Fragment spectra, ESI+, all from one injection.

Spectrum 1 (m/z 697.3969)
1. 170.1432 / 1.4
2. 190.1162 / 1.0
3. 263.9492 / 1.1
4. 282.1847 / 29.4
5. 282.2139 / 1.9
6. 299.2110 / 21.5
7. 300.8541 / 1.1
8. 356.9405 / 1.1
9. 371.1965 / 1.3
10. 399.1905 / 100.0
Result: No confident match or formula. Retention 5.6 min.

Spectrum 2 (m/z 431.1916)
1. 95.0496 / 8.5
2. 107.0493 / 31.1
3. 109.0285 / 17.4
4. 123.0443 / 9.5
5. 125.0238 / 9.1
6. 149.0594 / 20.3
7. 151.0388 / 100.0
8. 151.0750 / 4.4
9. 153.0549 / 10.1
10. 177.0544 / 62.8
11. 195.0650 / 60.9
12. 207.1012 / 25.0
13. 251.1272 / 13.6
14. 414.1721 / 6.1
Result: C20H31O10+; most likely C20H30O10 as [M+H]+. No structure assigned. Retention 5.7 min.
Candidates, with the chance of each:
- C=CC1C(OC2OC(CO)C(O)C(O)C2O)OC=C(C(=O)OCCCC)C1CC=O as [M+H]+, p=48%
- C=CC1C(OC2OC(CO)C(O)C(O)C2O)OC=C2C(=O)OC(OCCCC)CC21 as [M+H]+, p=13%
- C=CC1C(OC2OC(CO)C(O)C(O)C2O)OC=C(C(=O)OCCCC)C1CC(O)O as [M+H-H2O]+, p=8%
- other, p=31%
Peaks:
- 95.0496 C6H7O+
- 107.0493 C7H7O+
- 109.0285 C6H5O2+
- 123.0443 C7H7O2+
- 125.0238 C6H5O3+
- 149.0594 C9H9O2+
- 151.0388 C8H7O3+
- 151.0750 C9H11O2+
- 153.0549 C8H9O3+
- 177.0544 C10H9O3+
- 195.0650 C10H11O4+
- 207.1012 C12H15O3+
- 251.1272 C14H19O4+ (loss of C6H12O6)

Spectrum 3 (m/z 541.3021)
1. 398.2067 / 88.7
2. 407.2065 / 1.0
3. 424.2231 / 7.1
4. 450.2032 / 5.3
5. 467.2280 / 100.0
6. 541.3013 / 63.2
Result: Unassigned. Retention 5.7 min.

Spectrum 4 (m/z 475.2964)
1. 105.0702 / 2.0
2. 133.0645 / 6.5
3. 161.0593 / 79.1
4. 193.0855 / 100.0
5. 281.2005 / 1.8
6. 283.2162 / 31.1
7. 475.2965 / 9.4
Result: Unassigned. Retention 5.8 min.

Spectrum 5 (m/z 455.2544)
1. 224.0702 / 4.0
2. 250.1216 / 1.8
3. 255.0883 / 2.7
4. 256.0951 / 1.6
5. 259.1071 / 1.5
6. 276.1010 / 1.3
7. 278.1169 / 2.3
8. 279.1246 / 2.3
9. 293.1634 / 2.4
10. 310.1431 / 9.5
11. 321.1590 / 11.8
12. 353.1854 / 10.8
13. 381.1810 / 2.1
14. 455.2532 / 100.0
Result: C26H35N2O5+; most likely C26H34N2O5 as [M+H]+. No structure assigned. Retention 5.8 min.
Peaks:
- 224.0702 C14H10NO2+
- 250.1216 C17H16NO+
- 255.0883 C15H13NO3+•
- 259.1071 C14H15N2O3+ (loss of C12H20O2)
- 278.1169 C18H16NO2+ (loss of C8H19NO3)
- 279.1246 C18H17NO2+•
- 310.1431 C19H20NO3+ (loss of C7H15NO2)
- 321.1590 C20H21N2O2+ (loss of C6H14O3)
- 353.1854 C21H25N2O3+ (loss of C5H10O2)
- 381.1810 C22H25N2O4+ (loss of C4H10O)
- 455.2532 C26H35N2O5+ (precursor)

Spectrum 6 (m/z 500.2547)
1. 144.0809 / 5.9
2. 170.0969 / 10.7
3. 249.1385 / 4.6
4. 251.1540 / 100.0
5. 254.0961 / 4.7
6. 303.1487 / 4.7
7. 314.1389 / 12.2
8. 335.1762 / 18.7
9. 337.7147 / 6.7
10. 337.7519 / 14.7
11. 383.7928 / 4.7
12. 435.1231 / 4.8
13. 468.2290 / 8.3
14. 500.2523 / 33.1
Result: Ion formula C30H34N3O4+; adduct and structure open. Retention 6.0 min.
Peaks:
- 144.0809 C10H10N+
- 170.0969 C12H12N+
- 249.1385 C17H17N2+
- 251.1540 C17H19N2+
- 254.0961 C19H12N+
- 303.1487 C20H19N2O+ (loss of C10H15NO3)
- 314.1389 C18H20NO4+ (loss of C12H14N2)
- 468.2290 C29H30N3O3+ (loss of CH4O)
- 500.2523 C30H34N3O4+ (precursor)

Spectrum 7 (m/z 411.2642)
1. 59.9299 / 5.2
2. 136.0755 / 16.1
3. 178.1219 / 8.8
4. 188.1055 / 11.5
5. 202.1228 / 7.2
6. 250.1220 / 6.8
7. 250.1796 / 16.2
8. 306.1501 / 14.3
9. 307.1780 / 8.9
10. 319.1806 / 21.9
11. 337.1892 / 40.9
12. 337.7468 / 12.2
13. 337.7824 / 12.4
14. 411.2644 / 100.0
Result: No annotation. Retention 6.1 min.

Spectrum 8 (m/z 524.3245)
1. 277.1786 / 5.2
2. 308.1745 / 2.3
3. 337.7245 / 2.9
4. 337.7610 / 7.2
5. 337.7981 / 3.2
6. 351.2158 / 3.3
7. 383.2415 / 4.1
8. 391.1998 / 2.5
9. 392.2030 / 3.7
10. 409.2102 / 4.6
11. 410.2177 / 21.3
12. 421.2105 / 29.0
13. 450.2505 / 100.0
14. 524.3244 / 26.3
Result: No annotation. Retention 6.2 min.

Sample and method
Organism or sample type: Hedera canariensis
Acquired on: Orbitrap Fusion
Sample: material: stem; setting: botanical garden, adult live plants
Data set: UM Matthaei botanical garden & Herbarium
